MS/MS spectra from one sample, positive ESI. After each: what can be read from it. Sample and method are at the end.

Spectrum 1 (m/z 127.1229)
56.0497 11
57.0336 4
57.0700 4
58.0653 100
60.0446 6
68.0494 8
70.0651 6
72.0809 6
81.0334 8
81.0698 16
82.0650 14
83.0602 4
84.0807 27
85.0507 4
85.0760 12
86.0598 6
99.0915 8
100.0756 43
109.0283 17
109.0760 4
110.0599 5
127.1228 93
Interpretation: Composition C7H15N2+; not identified further. (p = 0.99). tR 88 s.
Assigned peaks: 56.0497: C3H6N+ (C4H9N lost); 58.0653: C3H8N+ (C4H7N lost); 68.0494: C4H6N+ (C3H9N lost); 70.0651: C4H8N+ (C3H7N lost); 72.0809: C4H10N+ (C3H5N lost); 81.0698: C6H9+ (CH6N2 lost); 82.0650: C5H8N+ (C2H7N lost); 83.0602: C4H7N2+ (C3H8 lost); 84.0807: C5H10N+ (C2H5N lost); 85.0760: C4H9N2+ (C3H6 lost); 99.0915: C5H11N2+ (C2H4 lost); 127.1228: C7H15N2+ precursor

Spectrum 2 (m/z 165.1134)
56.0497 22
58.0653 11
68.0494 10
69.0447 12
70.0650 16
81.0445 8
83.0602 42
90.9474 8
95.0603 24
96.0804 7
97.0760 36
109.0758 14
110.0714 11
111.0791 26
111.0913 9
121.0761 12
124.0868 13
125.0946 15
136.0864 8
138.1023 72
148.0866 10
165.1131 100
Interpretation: Composition C8H13N4+; not identified further. (p = 1.00). tR 68 s.
Assigned peaks: 56.0497: C3H6N+; 58.0653: C3H8N+; 68.0494: C4H6N+ (C4H7N3 lost); 69.0447: C3H5N2+ (C5H8N2 lost); 70.0650: C4H8N+ (C4H5N3 lost); 81.0445: C4H5N2+ (C4H8N2 lost); 83.0602: C4H7N2+ (C4H6N2 lost); 95.0603: C5H7N2+ (C3H6N2 lost); 96.0804: C6H10N+ (C2H3N3 lost); 97.0760: C5H9N2+ (C3H4N2 lost); 109.0758: C6H9N2+ (C2H4N2 lost); 110.0714: C5H8N3+ (C3H5N lost); 111.0913: C6H11N2+ (C2H2N2 lost); 121.0761: C7H9N2+ (CH4N2 lost); 124.0868: C6H10N3+ (C2H3N lost); 136.0864: C7H10N3+ (CH3N lost); 138.1023: C7H12N3+ (HCN lost); 148.0866: C8H10N3+ (NH3 lost); 165.1131: C8H13N4+ precursor

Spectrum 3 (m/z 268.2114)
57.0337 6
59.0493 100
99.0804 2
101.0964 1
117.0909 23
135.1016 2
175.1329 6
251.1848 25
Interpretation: Likely formula C12H26O5 ([M+NH4]+, ion C12H30NO5+). Class: Organooxygen compounds. (p = 0.99). tR 270 s.
Structure candidates for C12H26O5 [M+NH4]+, most likely first: 3-[3-[3-(3-hydroxypropoxy)propoxy]propoxy]propan-1-ol, OCCCOCCCOCCCOCCCO: 48%; Tetrapropylene glycol, CC(O)COC(C)COC(C)COC(C)CO: 23%; something else: 29%
Assigned peaks: 57.0337: C3H5O+; 59.0493: C3H7O+; 117.0909: C6H13O2+; 175.1329: C9H19O3+ (C3H11NO2 lost); 251.1848: C12H27O5+ (NH3 lost)

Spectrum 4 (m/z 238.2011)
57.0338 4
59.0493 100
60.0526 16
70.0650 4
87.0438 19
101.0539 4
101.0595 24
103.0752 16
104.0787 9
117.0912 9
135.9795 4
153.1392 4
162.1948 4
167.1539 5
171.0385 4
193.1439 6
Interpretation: Likely formula C11H24O4 ([M+NH4]+, ion C11H28NO4+). Class: Organooxygen compounds. (p = 0.93). tR 241 s.
Structure candidates for C11H24O4 [M+NH4]+, most likely first: CCOC(C)OCC(C)OC(C)OCC: 8%; 1-[1-(1-ethoxypropan-2-yloxy)propan-2-yloxy]propan-2-ol, CCOCC(C)OCC(C)OCC(C)O: 4%; something else: 88%
Assigned peaks: 57.0338: C3H5O+; 59.0493: C3H7O+; 87.0438: C4H7O2+; 101.0595: C5H9O2+; 103.0752: C5H11O2+; 117.0912: C6H13O2+; 193.1439: C9H21O4+ (C2H7N lost)

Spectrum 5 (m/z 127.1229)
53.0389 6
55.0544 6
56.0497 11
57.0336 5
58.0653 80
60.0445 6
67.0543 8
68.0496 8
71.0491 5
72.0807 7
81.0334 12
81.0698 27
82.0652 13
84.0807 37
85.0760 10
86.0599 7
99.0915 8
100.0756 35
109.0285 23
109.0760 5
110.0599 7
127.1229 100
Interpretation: Composition C7H15N2+; not identified further. (p = 0.99). tR 120 s.
Assigned peaks: 53.0389: C4H5+ (C3H10N2 lost); 55.0544: C4H7+ (C3H8N2 lost); 56.0497: C3H6N+ (C4H9N lost); 58.0653: C3H8N+ (C4H7N lost); 67.0543: C5H7+ (C2H8N2 lost); 68.0496: C4H6N+ (C3H9N lost); 72.0807: C4H10N+ (C3H5N lost); 81.0698: C6H9+ (CH6N2 lost); 82.0652: C5H8N+ (C2H7N lost); 84.0807: C5H10N+ (C2H5N lost); 85.0760: C4H9N2+ (C3H6 lost); 99.0915: C5H11N2+ (C2H4 lost); 127.1229: C7H15N2+ precursor

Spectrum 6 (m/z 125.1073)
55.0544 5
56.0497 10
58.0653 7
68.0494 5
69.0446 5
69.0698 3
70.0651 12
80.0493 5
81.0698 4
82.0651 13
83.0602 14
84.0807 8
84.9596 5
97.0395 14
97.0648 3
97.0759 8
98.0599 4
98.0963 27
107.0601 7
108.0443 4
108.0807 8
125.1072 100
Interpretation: Composition C7H13N2+; not identified further. May be an in-source fragment. (p = 1.00). tR 82 s.
Assigned peaks: 55.0544: C4H7+ (C3H6N2 lost); 56.0497: C3H6N+ (C4H7N lost); 58.0653: C3H8N+ (C4H5N lost); 68.0494: C4H6N+ (C3H7N lost); 69.0446: C3H5N2+ (C4H8 lost); 69.0698: C5H9+ (C2H4N2 lost); 70.0651: C4H8N+ (C3H5N lost); 80.0493: C5H6N+ (C2H7N lost); 81.0698: C6H9+ (CH4N2 lost); 82.0651: C5H8N+ (C2H5N lost); 83.0602: C4H7N2+ (C3H6 lost); 84.0807: C5H10N+ (C2H3N lost); 97.0759: C5H9N2+ (C2H4 lost); 98.0963: C6H12N+ (HCN lost); 108.0807: C7H10N+ (NH3 lost); 125.1072: C7H13N2+ precursor

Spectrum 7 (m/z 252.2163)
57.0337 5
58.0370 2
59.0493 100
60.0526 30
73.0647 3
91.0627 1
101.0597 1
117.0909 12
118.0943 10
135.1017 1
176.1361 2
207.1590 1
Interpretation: Likely formula C12H26O4 ([M+NH4]+, ion C12H30NO4+). Class: Organooxygen compounds. (p = 0.91). tR 273 s.
Assigned peaks: 57.0337: C3H5O+; 59.0493: C3H7O+; 117.0909: C6H13O2+

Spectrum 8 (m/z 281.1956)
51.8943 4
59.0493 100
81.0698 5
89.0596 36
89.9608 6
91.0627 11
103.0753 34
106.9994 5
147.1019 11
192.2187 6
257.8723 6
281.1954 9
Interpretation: Likely formula C13H28O6 ([M+H]+, ion C13H29O6+). Class: Organooxygen compounds. (p = 0.97). tR 256 s.
Assigned peaks: 59.0493: C3H7O+; 81.0698: C6H9+; 89.0596: C4H9O2+; 103.0753: C5H11O2+; 147.1019: C7H15O3+; 281.1954: C13H29O6+ precursor

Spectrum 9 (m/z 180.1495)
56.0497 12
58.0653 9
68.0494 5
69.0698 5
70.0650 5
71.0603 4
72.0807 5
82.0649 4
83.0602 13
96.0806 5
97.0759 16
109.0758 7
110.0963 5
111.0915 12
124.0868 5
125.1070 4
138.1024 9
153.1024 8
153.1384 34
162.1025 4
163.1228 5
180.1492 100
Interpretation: Tentative composition C10H18N3+. (p = 0.78). tR 69 s.
Assigned peaks: 56.0497: C3H6N+; 58.0653: C3H8N+; 68.0494: C4H6N+; 69.0698: C5H9+; 70.0650: C4H8N+; 71.0603: C3H7N2+; 72.0807: C4H10N+; 82.0649: C5H8N+ (C5H10N2 lost); 83.0602: C4H7N2+ (C6H11N lost); 96.0806: C6H10N+ (C4H8N2 lost); 97.0759: C5H9N2+ (C5H9N lost); 109.0758: C6H9N2+ (C4H9N lost); 110.0963: C7H12N+ (C3H6N2 lost); 111.0915: C6H11N2+ (C4H7N lost); 124.0868: C6H10N3+ (C4H8 lost); 125.1070: C7H13N2+ (C3H5N lost); 138.1024: C7H12N3+ (C3H6 lost); 153.1384: C9H17N2+ (HCN lost); 163.1228: C10H15N2+ (NH3 lost); 180.1492: C10H18N3+ precursor

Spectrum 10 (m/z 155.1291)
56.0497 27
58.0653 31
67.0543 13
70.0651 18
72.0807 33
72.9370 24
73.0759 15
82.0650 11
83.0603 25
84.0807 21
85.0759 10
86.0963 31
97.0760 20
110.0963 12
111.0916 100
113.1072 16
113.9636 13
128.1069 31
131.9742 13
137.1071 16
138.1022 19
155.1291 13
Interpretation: Composition C7H15N4+; not identified further. (p = 1.00). tR 64 s.
Assigned peaks: 56.0497: C3H6N+ (C4H9N3 lost); 58.0653: C3H8N+ (C4H7N3 lost); 67.0543: C5H7+ (C2H8N4 lost); 70.0651: C4H8N+ (C3H7N3 lost); 72.0807: C4H10N+ (C3H5N3 lost); 73.0759: C3H9N2+ (C4H6N2 lost); 82.0650: C5H8N+ (C2H7N3 lost); 83.0603: C4H7N2+ (C3H8N2 lost); 84.0807: C5H10N+ (C2H5N3 lost); 85.0759: C4H9N2+ (C3H6N2 lost); 86.0963: C5H12N+ (C2H3N3 lost); 97.0760: C5H9N2+ (C2H6N2 lost); 111.0916: C6H11N2+ (CH4N2 lost); 113.1072: C6H13N2+ (CH2N2 lost); 138.1022: C7H12N3+ (NH3 lost); 155.1291: C7H15N4+ precursor

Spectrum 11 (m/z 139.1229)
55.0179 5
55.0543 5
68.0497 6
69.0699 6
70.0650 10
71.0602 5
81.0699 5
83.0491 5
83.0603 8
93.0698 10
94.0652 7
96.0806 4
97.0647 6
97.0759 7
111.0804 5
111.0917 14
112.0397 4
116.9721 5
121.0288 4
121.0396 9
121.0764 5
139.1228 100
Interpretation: Composition C8H15N2+; not identified further. (p = 0.95). tR 125 s.
Assigned peaks: 55.0543: C4H7+ (C4H8N2 lost); 68.0497: C4H6N+ (C4H9N lost); 69.0699: C5H9+ (C3H6N2 lost); 70.0650: C4H8N+ (C4H7N lost); 71.0602: C3H7N2+ (C5H8 lost); 81.0699: C6H9+ (C2H6N2 lost); 83.0603: C4H7N2+ (C4H8 lost); 93.0698: C7H9+ (CH6N2 lost); 94.0652: C6H8N+ (C2H7N lost); 96.0806: C6H10N+ (C2H5N lost); 97.0759: C5H9N2+ (C3H6 lost); 111.0917: C6H11N2+ (C2H4 lost); 139.1228: C8H15N2+ precursor

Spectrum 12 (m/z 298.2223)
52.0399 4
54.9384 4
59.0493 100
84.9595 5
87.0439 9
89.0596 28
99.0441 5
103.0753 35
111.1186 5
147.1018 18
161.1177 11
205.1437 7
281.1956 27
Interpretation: Likely formula C13H28O6 ([M+NH4]+, ion C13H32NO6+). Class: Organooxygen compounds. (p = 0.98). tR 255 s.
Structure candidates for C13H28O6 [M+NH4]+, most likely first: COCCOCCCOCCOCCOCCOC (in silico): 9%; OCCCOCCCOCCCOCCOCCO (in silico): 3%; something else: 88%
Assigned peaks: 59.0493: C3H7O+; 87.0439: C4H7O2+; 89.0596: C4H9O2+; 99.0441: C5H7O2+; 103.0753: C5H11O2+; 147.1018: C7H15O3+; 161.1177: C8H17O3+; 205.1437: C10H21O4+ (C3H11NO2 lost); 281.1956: C13H29O6+ (NH3 lost)

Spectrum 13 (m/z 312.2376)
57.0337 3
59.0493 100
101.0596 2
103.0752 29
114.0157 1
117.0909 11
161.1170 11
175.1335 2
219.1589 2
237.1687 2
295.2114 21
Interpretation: Likely formula C14H30O6 ([M+NH4]+, ion C14H34NO6+). Class: Organooxygen compounds. (p = 0.96). tR 279 s.
Structure candidates for C14H30O6 [M+NH4]+, most likely first: COCCOCCCOCCCOCCOCCOC (in silico): 13%; COCCOCCCOCCOCCCOCCOC (in silico): 4%; OCCCOCCCOCCCOCCOCCCO (in silico): 3%; something else: 80%
Assigned peaks: 59.0493: C3H7O+; 103.0752: C5H11O2+; 117.0909: C6H13O2+; 161.1170: C8H17O3+; 295.2114: C14H31O6+ (NH3 lost)

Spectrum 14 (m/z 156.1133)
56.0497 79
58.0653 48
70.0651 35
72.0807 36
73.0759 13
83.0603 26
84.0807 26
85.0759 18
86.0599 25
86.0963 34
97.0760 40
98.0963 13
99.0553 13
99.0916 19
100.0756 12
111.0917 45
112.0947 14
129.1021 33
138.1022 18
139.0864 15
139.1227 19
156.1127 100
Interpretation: Likely formula C7H13N3O ([M+H]+, ion C7H14N3O+). (p = 0.84). tR 65 s.
Assigned peaks: 56.0497: C3H6N+; 58.0653: C3H8N+ (C4H6N2O lost); 70.0651: C4H8N+ (C3H6N2O lost); 72.0807: C4H10N+ (C3H4N2O lost); 73.0759: C3H9N2+ (C4H5NO lost); 83.0603: C4H7N2+ (C3H7NO lost); 84.0807: C5H10N+ (C2H4N2O lost); 85.0759: C4H9N2+ (C3H5NO lost); 86.0599: C4H8NO+ (C3H6N2 lost); 86.0963: C5H12N+ (C2H2N2O lost); 97.0760: C5H9N2+ (C2H5NO lost); 98.0963: C6H12N+ (CH2N2O lost); 99.0553: C4H7N2O+ (C3H7N lost); 99.0916: C5H11N2+ (C2H3NO lost); 100.0756: C5H10NO+ (C2H4N2 lost); 111.0917: C6H11N2+ (CH3NO lost); 129.1021: C6H13N2O+ (HCN lost); 138.1022: C7H12N3+ (H2O lost); 139.0864: C7H11N2O+ (NH3 lost); 156.1127: C7H14N3O+ precursor

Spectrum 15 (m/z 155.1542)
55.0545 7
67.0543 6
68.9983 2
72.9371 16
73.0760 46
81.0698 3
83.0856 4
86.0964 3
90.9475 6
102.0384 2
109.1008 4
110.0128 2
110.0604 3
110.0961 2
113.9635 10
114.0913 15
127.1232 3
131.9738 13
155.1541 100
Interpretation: Composition C9H19N2+; not identified further. Class: Organonitrogen compounds. (p = 0.99). tR 207 s.
Assigned peaks: 55.0545: C4H7+; 67.0543: C5H7+ (C4H12N2 lost); 73.0760: C3H9N2+ (C6H10 lost); 81.0698: C6H9+ (C3H10N2 lost); 83.0856: C6H11+ (C3H8N2 lost); 86.0964: C5H12N+ (C4H7N lost); 109.1008: C8H13+ (CH6N2 lost); 110.0961: C7H12N+ (C2H7N lost); 127.1232: C7H15N2+ (C2H4 lost); 155.1541: C9H19N2+ precursor

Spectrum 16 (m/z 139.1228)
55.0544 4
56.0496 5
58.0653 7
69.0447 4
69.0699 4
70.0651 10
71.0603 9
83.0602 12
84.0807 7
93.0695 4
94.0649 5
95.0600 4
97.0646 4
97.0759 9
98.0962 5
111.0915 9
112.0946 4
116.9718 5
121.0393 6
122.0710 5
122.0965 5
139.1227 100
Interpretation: Composition C8H15N2+; not identified further. (p = 0.95). tR 88 s.
Assigned peaks: 55.0544: C4H7+ (C4H8N2 lost); 56.0496: C3H6N+ (C5H9N lost); 58.0653: C3H8N+ (C5H7N lost); 69.0447: C3H5N2+ (C5H10 lost); 69.0699: C5H9+ (C3H6N2 lost); 70.0651: C4H8N+ (C4H7N lost); 71.0603: C3H7N2+ (C5H8 lost); 83.0602: C4H7N2+ (C4H8 lost); 84.0807: C5H10N+ (C3H5N lost); 93.0695: C7H9+ (CH6N2 lost); 94.0649: C6H8N+ (C2H7N lost); 95.0600: C5H7N2+ (C3H8 lost); 97.0759: C5H9N2+ (C3H6 lost); 98.0962: C6H12N+ (C2H3N lost); 111.0915: C6H11N2+ (C2H4 lost); 122.0965: C8H12N+ (NH3 lost); 139.1227: C8H15N2+ precursor

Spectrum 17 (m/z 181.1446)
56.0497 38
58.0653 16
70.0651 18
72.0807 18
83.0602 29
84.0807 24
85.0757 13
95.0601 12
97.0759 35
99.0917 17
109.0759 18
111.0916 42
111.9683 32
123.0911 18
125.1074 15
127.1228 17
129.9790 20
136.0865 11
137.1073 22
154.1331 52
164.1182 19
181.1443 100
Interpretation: Likely formula C9H16N4 ([M+H]+, ion C9H17N4+). (p = 0.84). tR 69 s.
Assigned peaks: 56.0497: C3H6N+; 58.0653: C3H8N+; 70.0651: C4H8N+; 72.0807: C4H10N+; 83.0602: C4H7N2+ (C5H10N2 lost); 84.0807: C5H10N+ (C4H7N3 lost); 85.0757: C4H9N2+ (C5H8N2 lost); 95.0601: C5H7N2+ (C4H10N2 lost); 97.0759: C5H9N2+ (C4H8N2 lost); 99.0917: C5H11N2+ (C4H6N2 lost); 109.0759: C6H9N2+ (C3H8N2 lost); 111.0916: C6H11N2+ (C3H6N2 lost); 123.0911: C7H11N2+ (C2H6N2 lost); 125.1074: C7H13N2+ (C2H4N2 lost); 127.1228: C7H15N2+ (C2H2N2 lost); 136.0865: C7H10N3+ (C2H7N lost); 137.1073: C8H13N2+ (CH4N2 lost); 154.1331: C8H16N3+ (HCN lost); 164.1182: C9H14N3+ (NH3 lost); 181.1443: C9H17N4+ precursor

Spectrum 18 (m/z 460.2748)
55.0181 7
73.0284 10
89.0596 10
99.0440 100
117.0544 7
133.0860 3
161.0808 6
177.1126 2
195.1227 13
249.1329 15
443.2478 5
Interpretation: Likely formula C19H38O11 ([M+NH4]+, ion C19H42NO11+). (p = 0.98). tR 249 s.
Structure candidates for C19H38O11 [M+NH4]+, most likely first: O=C(O)CCOCCOCCOCCOCCOCCOCCOCCOCCO: 20%; O=C(CCOCCOCCOCCOCCO)OCCOCCOCCOCCO (in silico): 15%; something else: 65%
Assigned peaks: 55.0181: C3H3O+; 73.0284: C3H5O2+; 89.0596: C4H9O2+; 99.0440: C5H7O2+; 117.0544: C5H9O3+; 161.0808: C7H13O4+; 195.1227: C8H19O5+; 249.1329: C11H21O6+; 443.2478: C19H39O11+ (NH3 lost)

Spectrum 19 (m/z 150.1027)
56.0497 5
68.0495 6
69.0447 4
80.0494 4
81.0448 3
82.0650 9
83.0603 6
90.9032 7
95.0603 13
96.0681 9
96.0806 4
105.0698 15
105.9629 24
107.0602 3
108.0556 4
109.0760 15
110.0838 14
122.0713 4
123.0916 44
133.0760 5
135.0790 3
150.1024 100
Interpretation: Composition C8H12N3+; not identified further. (p = 0.97). tR 64 s.
Assigned peaks: 56.0497: C3H6N+ (C5H6N2 lost); 68.0495: C4H6N+ (C4H6N2 lost); 69.0447: C3H5N2+ (C5H7N lost); 80.0494: C5H6N+ (C3H6N2 lost); 81.0448: C4H5N2+ (C4H7N lost); 82.0650: C5H8N+ (C3H4N2 lost); 83.0603: C4H7N2+ (C4H5N lost); 95.0603: C5H7N2+ (C3H5N lost); 96.0806: C6H10N+ (C2H2N2 lost); 107.0602: C6H7N2+ (C2H5N lost); 108.0556: C5H6N3+ (C3H6 lost); 109.0760: C6H9N2+ (C2H3N lost); 122.0713: C6H8N3+ (C2H4 lost); 123.0916: C7H11N2+ (HCN lost); 133.0760: C8H9N2+ (NH3 lost); 150.1024: C8H12N3+ precursor

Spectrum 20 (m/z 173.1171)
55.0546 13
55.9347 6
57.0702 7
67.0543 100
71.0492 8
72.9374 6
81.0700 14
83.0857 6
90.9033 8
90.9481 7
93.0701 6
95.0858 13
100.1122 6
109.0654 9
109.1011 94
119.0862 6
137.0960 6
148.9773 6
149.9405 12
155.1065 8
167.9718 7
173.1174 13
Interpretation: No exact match. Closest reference: FA 9:2 ([M+H]+ 155.1067), shifted by +18.0106 (+H2O). Ion formula C9H17O3+. The scaffold is a hypothesis. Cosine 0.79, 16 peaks. tR 110 s.
Assigned peaks: 55.0546: C4H7+; 57.0702: C4H9+; 67.0543: C5H7+; 71.0492: C4H7O+; 81.0700: C6H9+ (C3H8O3 lost); 83.0857: C6H11+ (C3H6O3 lost); 93.0701: C7H9+ (C2H8O3 lost); 95.0858: C7H11+ (C2H6O3 lost); 109.0654: C7H9O+ (C2H8O2 lost); 109.1011: C8H13+ (CH2O2 + H2O lost); 119.0862: C9H11+ (3 H2O lost); 137.0960: C9H13O+ (2 H2O lost); 155.1065: C9H15O2+ (H2O lost); 173.1174: C9H17O3+ precursor

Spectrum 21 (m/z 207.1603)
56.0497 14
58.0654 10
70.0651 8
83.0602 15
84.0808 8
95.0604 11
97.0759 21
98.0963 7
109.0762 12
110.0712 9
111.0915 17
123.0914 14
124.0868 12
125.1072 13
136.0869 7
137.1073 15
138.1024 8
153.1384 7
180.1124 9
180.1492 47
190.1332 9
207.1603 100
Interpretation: Composition C11H19N4+; not identified further. This ion alone may not settle the call. (p = 0.98). tR 65 s.
Assigned peaks: 56.0497: C3H6N+; 58.0654: C3H8N+; 70.0651: C4H8N+; 83.0602: C4H7N2+; 84.0808: C5H10N+; 95.0604: C5H7N2+; 97.0759: C5H9N2+; 98.0963: C6H12N+; 109.0762: C6H9N2+ (C5H10N2 lost); 110.0712: C5H8N3+ (C6H11N lost); 111.0915: C6H11N2+ (C5H8N2 lost); 123.0914: C7H11N2+ (C4H8N2 lost); 124.0868: C6H10N3+ (C5H9N lost); 125.1072: C7H13N2+ (C4H6N2 lost); 136.0869: C7H10N3+ (C4H9N lost); 137.1073: C8H13N2+ (C3H6N2 lost); 138.1024: C7H12N3+ (C4H7N lost); 153.1384: C9H17N2+ (C2H2N2 lost); 180.1492: C10H18N3+ (HCN lost); 190.1332: C11H16N3+ (NH3 lost); 207.1603: C11H19N4+ precursor

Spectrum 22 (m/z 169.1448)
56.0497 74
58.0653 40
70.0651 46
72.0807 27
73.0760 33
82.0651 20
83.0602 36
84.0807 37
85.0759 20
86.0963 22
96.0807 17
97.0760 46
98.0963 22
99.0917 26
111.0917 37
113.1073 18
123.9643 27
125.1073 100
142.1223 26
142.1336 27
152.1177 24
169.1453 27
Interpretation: Likely formula C8H16N4 ([M+H]+, ion C8H17N4+). (p = 0.82). tR 66 s.
Assigned peaks: 56.0497: C3H6N+; 58.0653: C3H8N+; 70.0651: C4H8N+ (C4H9N3 lost); 72.0807: C4H10N+ (C4H7N3 lost); 73.0760: C3H9N2+ (C5H8N2 lost); 82.0651: C5H8N+ (C3H9N3 lost); 83.0602: C4H7N2+ (C4H10N2 lost); 84.0807: C5H10N+ (C3H7N3 lost); 85.0759: C4H9N2+ (C4H8N2 lost); 86.0963: C5H12N+ (C3H5N3 lost); 96.0807: C6H10N+ (C2H7N3 lost); 97.0760: C5H9N2+ (C3H8N2 lost); 98.0963: C6H12N+ (C2H5N3 lost); 99.0917: C5H11N2+ (C3H6N2 lost); 111.0917: C6H11N2+ (C2H6N2 lost); 113.1073: C6H13N2+ (C2H4N2 lost); 125.1073: C7H13N2+ (CH4N2 lost); 142.1336: C7H16N3+ (HCN lost); 152.1177: C8H14N3+ (NH3 lost); 169.1453: C8H17N4+ precursor

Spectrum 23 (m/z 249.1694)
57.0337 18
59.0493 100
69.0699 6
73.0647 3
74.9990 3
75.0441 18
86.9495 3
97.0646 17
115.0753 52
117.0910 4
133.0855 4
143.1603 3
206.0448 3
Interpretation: Likely formula C12H24O5 ([M+H]+, ion C12H25O5+). Class: Organooxygen compounds. (p = 0.98). tR 269 s.
Assigned peaks: 57.0337: C3H5O+; 59.0493: C3H7O+; 69.0699: C5H9+; 75.0441: C3H7O2+; 97.0646: C6H9O+; 115.0753: C6H11O2+

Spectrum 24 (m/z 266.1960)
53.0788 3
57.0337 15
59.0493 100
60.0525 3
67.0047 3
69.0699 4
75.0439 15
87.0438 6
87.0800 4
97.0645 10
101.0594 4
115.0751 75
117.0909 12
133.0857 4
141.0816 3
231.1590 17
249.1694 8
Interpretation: Likely formula C12H24O5 ([M+NH4]+, ion C12H28NO5+). Class: Organooxygen compounds. (p = 0.98). tR 267 s.
Assigned peaks: 57.0337: C3H5O+; 59.0493: C3H7O+; 69.0699: C5H9+; 75.0439: C3H7O2+; 87.0438: C4H7O2+; 97.0645: C6H9O+; 115.0751: C6H11O2+; 117.0909: C6H13O2+; 133.0857: C6H13O3+; 231.1590: C12H23O4+ (H2O + NH3 lost); 249.1694: C12H25O5+ (NH3 lost)

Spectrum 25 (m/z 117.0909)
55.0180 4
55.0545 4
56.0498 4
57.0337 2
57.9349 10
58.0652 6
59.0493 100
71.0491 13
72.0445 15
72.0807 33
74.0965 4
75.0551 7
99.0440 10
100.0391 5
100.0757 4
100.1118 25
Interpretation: Composition C6H13O2+; not identified further. (p = 1.00). tR 105 s.
Assigned peaks: 55.0545: C4H7+ (C2H6O2 lost); 59.0493: C3H7O+ (C3H6O lost); 71.0491: C4H7O+ (C2H6O lost)

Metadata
Mass spectrometer: Q Exactive
This injection: run type: blank
Study: BAAT knockout mouse metabolome
Accession: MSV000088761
